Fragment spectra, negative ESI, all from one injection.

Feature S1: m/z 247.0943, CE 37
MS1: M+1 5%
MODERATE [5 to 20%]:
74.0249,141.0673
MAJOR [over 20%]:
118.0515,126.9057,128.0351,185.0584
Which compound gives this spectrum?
Ion formula C9H15N2O6-; adduct and structure open. (p = 1.00). RT 1234 s.
Fragment ions: 74.0249 C2H4NO2- loss of C7H11NO4; 118.0515 C4H8NO3- loss of C5H7NO3; 128.0351 C5H6NO3- loss of C4H9NO3; 141.0673 C6H9N2O2- loss of C3H6O4

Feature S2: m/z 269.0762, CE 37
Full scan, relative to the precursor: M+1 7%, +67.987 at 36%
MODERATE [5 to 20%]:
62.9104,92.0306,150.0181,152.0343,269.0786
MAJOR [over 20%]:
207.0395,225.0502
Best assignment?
C9H14N2NaO6-; most likely C9H16N2O6 as [M+Na-2H]-. No structure assigned. Another ion of the same compound would help confirm this. (p = 0.93). RT 1244 s.
Fragment ions: 150.0181 C5H5NNaO3- loss of C4H9NO3; 152.0343 C5H7NNaO3- loss of C4H7NO3; 207.0395 C7H8N2NaO4- loss of C2H6O2; 225.0502 C7H10N2NaO5- loss of C2H4O; 269.0786 precursor

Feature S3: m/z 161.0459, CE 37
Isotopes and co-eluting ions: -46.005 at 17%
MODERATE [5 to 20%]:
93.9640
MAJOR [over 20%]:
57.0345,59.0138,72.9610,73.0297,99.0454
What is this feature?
Ion formula C6H9O5-; adduct and structure open. Likely class: Fatty Acyls. (p = 1.00). RT 1275 s.
Fragment ions: 57.0345 C3H5O- loss of C3H4O4; 59.0138 C2H3O2- loss of C4H6O3; 73.0297 C3H5O2- loss of C3H4O3; 99.0454 C5H7O2- loss of CH2O3

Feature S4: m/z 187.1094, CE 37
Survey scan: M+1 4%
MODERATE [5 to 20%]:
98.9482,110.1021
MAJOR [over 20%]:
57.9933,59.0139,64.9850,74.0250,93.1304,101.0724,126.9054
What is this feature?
C8H15N2O3-; most likely C8H16N2O3 as [M-H]-. No structure assigned. (p = 0.96). RT 1287 s.
Fragment ions: 57.9933 CNO2- loss of C7H15NO; 59.0139 C2H3O2- loss of C6H12N2O; 74.0250 C2H4NO2- loss of C6H11NO; 101.0724 C4H9N2O- loss of C4H6O2

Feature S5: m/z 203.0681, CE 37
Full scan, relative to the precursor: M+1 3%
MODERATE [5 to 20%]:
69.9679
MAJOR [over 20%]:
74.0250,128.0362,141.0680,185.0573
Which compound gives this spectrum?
Ion formula C7H11N2O5-; adduct and structure open. Likely class: Carboxylic acids and derivatives. (p = 0.92). RT 1293 s.
Fragment ions: 74.0250 C2H4NO2- loss of C5H7NO3; 128.0362 C5H6NO3- loss of C2H5NO2; 141.0680 C6H9N2O2- loss of CH2O3; 185.0573 C7H9N2O4- loss of H2O

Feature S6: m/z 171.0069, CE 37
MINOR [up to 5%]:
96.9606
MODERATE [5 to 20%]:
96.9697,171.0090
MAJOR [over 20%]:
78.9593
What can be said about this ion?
C3H8O6P-; most likely C3H9O6P as [M-H]-. No structure assigned. (p = 0.96). RT 1356 s.
Fragment ions: 78.9593 O3P- loss of C3H8O3; 96.9697 H2O4P- loss of C3H6O2; 171.0090 precursor
Possible structures for C3H9O6P [M-H]- (probability): Glycerol 3-phosphate, O=P(O)(O)OCC(O)CO, p=27%; Glycerol 2-phosphate, O=P(O)(O)OC(CO)CO, p=23%; none of these, p=50%

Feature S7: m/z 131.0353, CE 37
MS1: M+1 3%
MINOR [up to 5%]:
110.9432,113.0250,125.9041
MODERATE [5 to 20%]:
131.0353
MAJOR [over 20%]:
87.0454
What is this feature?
C5H7O4-; most likely C5H8O4 as [M-H]-. No structure assigned. (p = 0.99). RT 1390 s.
Fragment ions: 87.0454 C4H7O2- loss of CO2; 113.0250 C5H5O3- loss of H2O; 131.0353 precursor
Possible structures for C5H8O4 [M-H]- (probability): Glutaric acid, O=C(O)CCCC(=O)O, p=37%; 2-hydroxy-2-methyl-3-oxobutanoic acid, CC(=O)C(C)(O)C(=O)O, p=7%; none of these, p=56%

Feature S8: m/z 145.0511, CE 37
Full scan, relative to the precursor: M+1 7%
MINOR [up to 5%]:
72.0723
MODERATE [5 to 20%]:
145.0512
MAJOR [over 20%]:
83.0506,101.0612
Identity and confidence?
Ion formula C6H9O4-; adduct and structure open. (p = 1.00). RT 1391 s.
Fragment ions: 83.0506 C5H7O- loss of CH2O3; 101.0612 C5H9O2- loss of CO2; 145.0512 precursor

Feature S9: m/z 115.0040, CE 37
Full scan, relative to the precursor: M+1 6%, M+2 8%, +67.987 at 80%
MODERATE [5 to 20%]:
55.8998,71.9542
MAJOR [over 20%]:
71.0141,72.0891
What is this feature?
C4H3O4-; most likely C4H4O4 as [M-H]-. No structure assigned. (p = 0.98). RT 1431 s.
Fragment ions: 71.0141 C3H3O2- loss of CO2
Possible structures for C4H4O4 [M-H]- (probability): Fumaric acid, O=C(O)C=CC(=O)O, p=48%; 2-oxooxetane-3-carboxylic acid, O=C(O)C1COC1=O, p=10%; 2-methyl-3-oxooxirane-2-carboxylic acid, CC1(C(=O)O)OC1=O, p=5%; none of these, p=37%

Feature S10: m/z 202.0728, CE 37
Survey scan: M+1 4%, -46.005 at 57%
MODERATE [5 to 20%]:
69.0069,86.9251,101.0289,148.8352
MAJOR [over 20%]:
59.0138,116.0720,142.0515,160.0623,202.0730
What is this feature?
Ion formula C8H12NO5-; adduct and structure open. (p = 1.00). RT 1432 s.
Fragment ions: 59.0138 C2H3O2- loss of C6H9NO3; 116.0720 C5H10NO2- loss of C3H2O3; 142.0515 C6H8NO3- loss of C2H4O2; 160.0623 C6H10NO4- loss of C2H2O; 202.0730 precursor

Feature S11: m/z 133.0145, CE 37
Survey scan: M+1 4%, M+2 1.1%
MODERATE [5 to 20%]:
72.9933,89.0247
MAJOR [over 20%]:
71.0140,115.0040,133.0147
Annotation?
Ion formula C4H5O5-; adduct and structure open. (p = 1.00). RT 1436 s.
Fragment ions: 71.0140 C3H3O2- loss of CH2O3; 72.9933 C2HO3- loss of C2H4O2; 89.0247 C3H5O3- loss of CO2; 115.0040 C4H3O4- loss of H2O; 133.0147 precursor

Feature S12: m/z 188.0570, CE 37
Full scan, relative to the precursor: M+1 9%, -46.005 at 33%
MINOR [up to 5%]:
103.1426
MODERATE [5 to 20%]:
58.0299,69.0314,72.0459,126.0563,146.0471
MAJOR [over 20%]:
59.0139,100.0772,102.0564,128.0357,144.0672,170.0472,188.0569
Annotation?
C7H11NO5, seen as [M-H]-. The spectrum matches N-acetyl-dl-glutamic acid, CC(=O)NC(CCC(=O)O)C(=O)O (MSI level 2). RT 1452 s.
Fragment ions: 58.0299 C2H4NO- loss of C5H6O4; 59.0139 C2H3O2- acetate or sugar cross-ring ion; 100.0772 C5H10NO- loss of C2O4; 102.0564 C4H8NO2- loss of C3H2O3; 126.0563 C6H8NO2- loss of CH2O3; 128.0357 C5H6NO3- loss of C2H4O2; 144.0672 C6H10NO3- loss of CO2; 146.0471 C5H8NO4- loss of C2H2O; 170.0472 C7H8NO4- loss of H2O; 188.0569 precursor

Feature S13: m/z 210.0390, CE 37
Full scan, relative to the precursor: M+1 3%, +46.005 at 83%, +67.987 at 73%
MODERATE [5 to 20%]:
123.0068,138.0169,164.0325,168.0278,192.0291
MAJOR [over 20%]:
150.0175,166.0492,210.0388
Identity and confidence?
Ion formula C7H9NNaO5-; adduct and structure open. Another ion of the same compound would help confirm this. (p = 0.98). RT 1458 s.
Fragment ions: 123.0068 C4H4NaO3- loss of C3H5NO2; 138.0169 C4H5NNaO3- loss of C3H4O2; 150.0175 C5H5NNaO3- loss of C2H4O2; 164.0325 C6H7NNaO3- loss of CH2O2; 166.0492 C6H9NNaO3- loss of CO2; 168.0278 C5H7NNaO4- loss of C2H2O; 192.0291 C7H7NNaO4- loss of H2O; 210.0388 precursor

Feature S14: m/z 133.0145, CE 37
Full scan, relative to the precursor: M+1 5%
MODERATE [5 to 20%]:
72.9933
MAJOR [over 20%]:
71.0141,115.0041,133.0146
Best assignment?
Ion formula C4H5O5-; adduct and structure open. Likely class: Hydroxy acids and derivatives. (p = 1.00). RT 1460 s.
Fragment ions: 71.0141 C3H3O2- loss of CH2O3; 72.9933 C2HO3- loss of C2H4O2; 115.0041 C4H3O4- loss of H2O; 133.0146 precursor

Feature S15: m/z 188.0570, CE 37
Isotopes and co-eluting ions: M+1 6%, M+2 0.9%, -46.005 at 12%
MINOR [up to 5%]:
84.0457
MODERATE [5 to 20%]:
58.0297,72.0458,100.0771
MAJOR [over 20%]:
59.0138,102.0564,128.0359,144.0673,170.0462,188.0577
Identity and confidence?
[M-H]- of N-acetyl-dl-glutamic acid (C7H11NO5); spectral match. CC(=O)NC(CCC(=O)O)C(=O)O. RT 1477 s.
Fragment ions: 58.0297 C2H4NO- loss of C5H6O4; 59.0138 C2H3O2- acetate or sugar cross-ring ion; 84.0457 C4H6NO- loss of C3H4O4; 100.0771 C5H10NO- loss of C2O4; 102.0564 C4H8NO2- loss of C3H2O3; 128.0359 C5H6NO3- loss of C2H4O2; 144.0673 C6H10NO3- loss of CO2; 170.0462 C7H8NO4- loss of H2O; 188.0577 precursor

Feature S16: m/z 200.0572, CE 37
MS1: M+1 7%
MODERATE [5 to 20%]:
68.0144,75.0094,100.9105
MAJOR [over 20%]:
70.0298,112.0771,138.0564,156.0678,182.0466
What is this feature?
C8H10NO5-; most likely C8H11NO5 as [M-H]-. No structure assigned. (p = 0.98). RT 1549 s.
Fragment ions: 68.0144 C3H2NO- loss of C5H8O4; 70.0298 C3H4NO- loss of C5H6O4; 75.0094 C2H3O3- loss of C6H7NO2; 112.0771 C6H10NO- loss of C2O4; 138.0564 C7H8NO2- loss of CH2O3; 156.0678 C7H10NO3- loss of CO2; 182.0466 C8H8NO4- loss of H2O
Possible structures for C8H11NO5 [M-H]- (probability): 2-(prop-2-enoylamino)pentanedioic acid, C=CC(=O)NC(CCC(=O)O)C(=O)O, p=35%; 4-(3-carboxypropylamino)-4-oxobut-2-enoic acid, O=C(O)C=CC(=O)NCCCC(=O)O, p=4%; none of these, p=61%

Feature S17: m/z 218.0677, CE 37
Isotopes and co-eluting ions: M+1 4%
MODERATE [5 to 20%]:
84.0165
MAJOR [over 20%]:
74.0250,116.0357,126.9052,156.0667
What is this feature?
C8H12NO6-; most likely C8H13NO6 as [M-H]-. No structure assigned. (p = 0.98). RT 1555 s.
Fragment ions: 74.0250 C2H4NO2- loss of C6H8O4; 116.0357 C4H6NO3- loss of C4H6O3; 156.0667 C7H10NO3- loss of CH2O3
Possible structures for C8H13NO6 [M-H]- (probability): CC(O)(CC(=O)O)CC(=O)NCC(=O)O, p=13%; none of these, p=87%

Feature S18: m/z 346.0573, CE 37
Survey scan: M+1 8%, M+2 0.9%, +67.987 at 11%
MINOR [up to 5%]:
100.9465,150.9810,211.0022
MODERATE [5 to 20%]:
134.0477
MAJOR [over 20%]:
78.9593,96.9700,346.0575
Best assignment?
Level 2: adenosine 5'-monophosphate | C10H14N5O7P | [M-H]- | Nc1ncnc2c1ncn2C1OC(COP(=O)(O)O)C(O)C1O Alternative with the same formula: 3'-AMP (Nc1ncnc2c1ncn2C1OC(CO)C(OP(=O)(O)O)C1O). RT 1556 s.
Fragment ions: 78.9593 O3P-; 96.9700 H2O4P-; 134.0477 C5H4N5-; 211.0022 C5H8O7P- loss of C5H5N5; 346.0575 precursor

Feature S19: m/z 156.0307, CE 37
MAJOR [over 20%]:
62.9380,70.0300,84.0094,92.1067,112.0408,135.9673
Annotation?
C6H6NO4-; most likely C6H7NO4 as [M-H]-. No structure assigned. (p = 0.90). RT 1561 s.
Fragment ions: 70.0300 C3H4NO- loss of C3H2O3; 84.0094 C3H2NO2- loss of C3H4O2; 112.0408 C5H6NO2- loss of CO2
Possible structures for C6H7NO4 [M-H]- (probability): 3-(5-oxo-2H-1,2-oxazol-3-yl)propanoic acid, O=C(O)CCc1cc(=O)o[nH]1, p=15%; 2-(2,5-dioxopyrrolidin-1-yl)acetic acid, O=C(O)CN1C(=O)CCC1=O, p=5%; none of these, p=80%

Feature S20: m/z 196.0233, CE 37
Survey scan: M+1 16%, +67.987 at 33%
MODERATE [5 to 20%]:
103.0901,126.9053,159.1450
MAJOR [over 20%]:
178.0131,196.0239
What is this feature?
C6H7NNaO5-; most likely C6H9NO5 as [M+Na-2H]-. No structure assigned. Another ion of the same compound would help confirm this. (p = 0.92). RT 1567 s.
Fragment ions: 178.0131 C6H5NNaO4- loss of H2O; 196.0239 precursor

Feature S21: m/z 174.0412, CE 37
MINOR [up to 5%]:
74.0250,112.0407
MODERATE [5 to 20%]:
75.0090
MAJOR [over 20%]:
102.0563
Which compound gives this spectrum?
Ion formula C6H8NO5-; adduct and structure open. (p = 1.00). RT 1570 s.
Fragment ions: 74.0250 C2H4NO2- loss of C4H4O3; 75.0090 C2H3O3- loss of C4H5NO2; 102.0563 C4H8NO2- loss of C2O3

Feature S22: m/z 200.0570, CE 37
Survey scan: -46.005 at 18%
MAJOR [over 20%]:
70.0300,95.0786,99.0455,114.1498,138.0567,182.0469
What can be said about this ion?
Ion formula C8H10NO5-; adduct and structure open. (p = 0.96). RT 1574 s.
Fragment ions: 70.0300 C3H4NO- loss of C5H6O4; 99.0455 C5H7O2- loss of C3H3NO3; 138.0567 C7H8NO2- loss of CH2O3; 182.0469 C8H8NO4- loss of H2O

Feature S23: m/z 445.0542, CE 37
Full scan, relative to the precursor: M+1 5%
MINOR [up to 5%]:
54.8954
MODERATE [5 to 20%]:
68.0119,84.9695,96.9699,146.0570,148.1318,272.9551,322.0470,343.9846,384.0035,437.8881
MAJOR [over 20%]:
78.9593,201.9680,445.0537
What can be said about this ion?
Level 3: C11H20N4O11P2 | [M-H]- | Cdp-ethanolamine or isomer | NCCOP(=O)(O)OP(=O)(O)OCC1OC(n2ccc(N)nc2=O)C(O)C1O. RT 1702 s.
Fragment ions: 78.9593 O3P-; 96.9699 H2O4P-; 201.9680 C2H6NO6P2-; 445.0537 precursor

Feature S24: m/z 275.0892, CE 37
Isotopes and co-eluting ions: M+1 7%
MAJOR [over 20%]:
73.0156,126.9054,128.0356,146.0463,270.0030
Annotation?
Ion formula C10H15N2O7-; adduct and structure open. (p = 0.95). RT 1805 s.
Fragment ions: 128.0356 C5H6NO3- loss of C5H9NO4; 146.0463 C5H8NO4- loss of C5H7NO3

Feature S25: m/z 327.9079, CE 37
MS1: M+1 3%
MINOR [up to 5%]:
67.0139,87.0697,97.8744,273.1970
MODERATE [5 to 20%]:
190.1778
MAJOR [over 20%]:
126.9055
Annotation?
No annotation. RT 1878 s.

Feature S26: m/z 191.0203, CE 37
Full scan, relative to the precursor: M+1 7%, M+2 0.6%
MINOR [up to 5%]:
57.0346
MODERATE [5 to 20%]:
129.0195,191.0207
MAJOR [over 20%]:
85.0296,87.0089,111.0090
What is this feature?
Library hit: Citric acid; C6H8O7; [M-H]-; O=C(O)CC(O)(CC(=O)O)C(=O)O. RT 1924 s.
Fragment ions: 57.0346 C3H5O- loss of C3H2O6; 85.0296 C4H5O2- loss of C2H2O5; 87.0089 C3H3O3- loss of C3H4O4; 111.0090 C5H3O3- loss of CH4O4; 129.0195 C5H5O4- loss of CH2O3; 191.0207 precursor

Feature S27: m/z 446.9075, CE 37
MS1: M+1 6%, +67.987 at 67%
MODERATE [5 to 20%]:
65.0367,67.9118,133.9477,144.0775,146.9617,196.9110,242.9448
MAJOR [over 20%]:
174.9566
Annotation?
Unknown. RT 1990 s.

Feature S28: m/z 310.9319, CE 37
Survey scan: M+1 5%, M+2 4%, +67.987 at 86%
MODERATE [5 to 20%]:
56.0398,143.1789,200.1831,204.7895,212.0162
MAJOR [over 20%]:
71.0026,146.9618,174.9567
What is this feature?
No annotation. RT 2638 s.

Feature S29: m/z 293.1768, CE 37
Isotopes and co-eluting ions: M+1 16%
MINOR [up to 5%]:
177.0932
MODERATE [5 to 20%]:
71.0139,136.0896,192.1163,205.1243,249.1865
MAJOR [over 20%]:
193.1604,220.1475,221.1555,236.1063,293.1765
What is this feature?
Not annotated. RT 2902 s.

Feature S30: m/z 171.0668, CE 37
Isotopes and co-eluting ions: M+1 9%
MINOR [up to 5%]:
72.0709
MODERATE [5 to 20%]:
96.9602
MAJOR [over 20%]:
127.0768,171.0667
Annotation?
C8H11O4-; most likely C8H12O4 as [M-H]-. No structure assigned. (p = 0.94). RT 2902 s.
Fragment ions: 127.0768 C7H11O2- loss of CO2; 171.0667 precursor
Possible structures for C8H12O4 [M-H]- (probability): 1,4-Cyclohexanedicarboxylic acid, O=C(O)C1CCC(C(=O)O)CC1, p=34%; none of these, p=66%

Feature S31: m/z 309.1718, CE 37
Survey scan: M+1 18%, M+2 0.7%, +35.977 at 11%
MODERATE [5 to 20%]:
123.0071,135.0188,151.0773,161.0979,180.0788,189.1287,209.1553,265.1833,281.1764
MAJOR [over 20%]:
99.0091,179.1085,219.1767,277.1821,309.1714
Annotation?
C17H25O5-; most likely C17H26O5 as [M-H]-. No structure assigned. (p = 0.82). RT 2903 s.
Fragment ions: 99.0091 C4H3O3-; 151.0773 C9H11O2- loss of C8H14O3; 161.0979 C11H13O- loss of C6H12O4; 179.1085 C11H15O2- loss of C6H10O3; 180.0788 C10H12O3-•; 189.1287 C13H17O- loss of C4H8O4; 209.1553 C13H21O2- loss of C4H4O3; 219.1767 C15H23O- loss of C2H2O4; 281.1764 C16H25O4- loss of CO; 309.1714 precursor
Possible structures for C17H26O5 [M-H]- (probability): CCCCC12CCC3C(C)CCC4CC(=O)OC(O1)C43OO2, p=6%; CC(C)CC12CCC3C(C)CCC4CC(=O)OC(O1)C43OO2, p=4%; none of these, p=90%

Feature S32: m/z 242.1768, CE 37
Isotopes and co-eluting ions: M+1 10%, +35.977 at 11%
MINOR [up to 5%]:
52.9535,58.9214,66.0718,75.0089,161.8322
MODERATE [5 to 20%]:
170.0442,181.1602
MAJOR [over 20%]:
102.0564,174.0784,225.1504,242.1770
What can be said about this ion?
C13H24NO3-; most likely C13H25NO3 as [M-H]-. No structure assigned. (p = 0.96). RT 2903 s.
Fragment ions: 75.0089 C2H3O3- loss of C11H21N; 102.0564 C4H8NO2- loss of C9H16O; 181.1602 C12H21O- loss of CH3NO2; 225.1504 C13H21O3- loss of NH3; 242.1770 precursor
Possible structures for C13H25NO3 [M-H]- (probability): 2-amino-4-oxotridecanoic acid, CCCCCCCCCC(=O)CC(N)C(=O)O, p=9%; C9:0 GABA, CCCCCCCCC(=O)NCCCC(=O)O (in silico), p=5%; none of these, p=86%

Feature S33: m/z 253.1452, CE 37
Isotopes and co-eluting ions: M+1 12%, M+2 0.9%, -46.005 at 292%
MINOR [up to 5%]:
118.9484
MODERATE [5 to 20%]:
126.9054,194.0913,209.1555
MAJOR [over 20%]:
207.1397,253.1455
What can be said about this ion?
Ion formula C14H21O4-; adduct and structure open. (p = 0.99). RT 2906 s.
Fragment ions: 207.1397 C13H19O2- loss of CH2O2; 209.1555 C13H21O2- loss of CO2; 253.1455 precursor

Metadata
Sample origin: Mus musculus
Acquired on: Thermo Q Exactive Plus Orbitrap
Preparation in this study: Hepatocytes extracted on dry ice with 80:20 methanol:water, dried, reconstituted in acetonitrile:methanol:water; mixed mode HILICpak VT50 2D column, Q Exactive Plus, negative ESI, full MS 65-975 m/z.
Study design: Primary hepatocytes from GLS2 knockout and wild-type mice were compared after a glutamine-free period and 60 min of glutamine resupply. The aim was to find metabolite features altered by GLS2 loss and to test a retention time prediction model for identifying them.
Time: 60 min after glutamine
Genotype: wild type
Treatment: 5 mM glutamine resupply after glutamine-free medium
Material: primary hepatocytes
Data set: GLS2KO vs WT mouse hepatocytes
Accession: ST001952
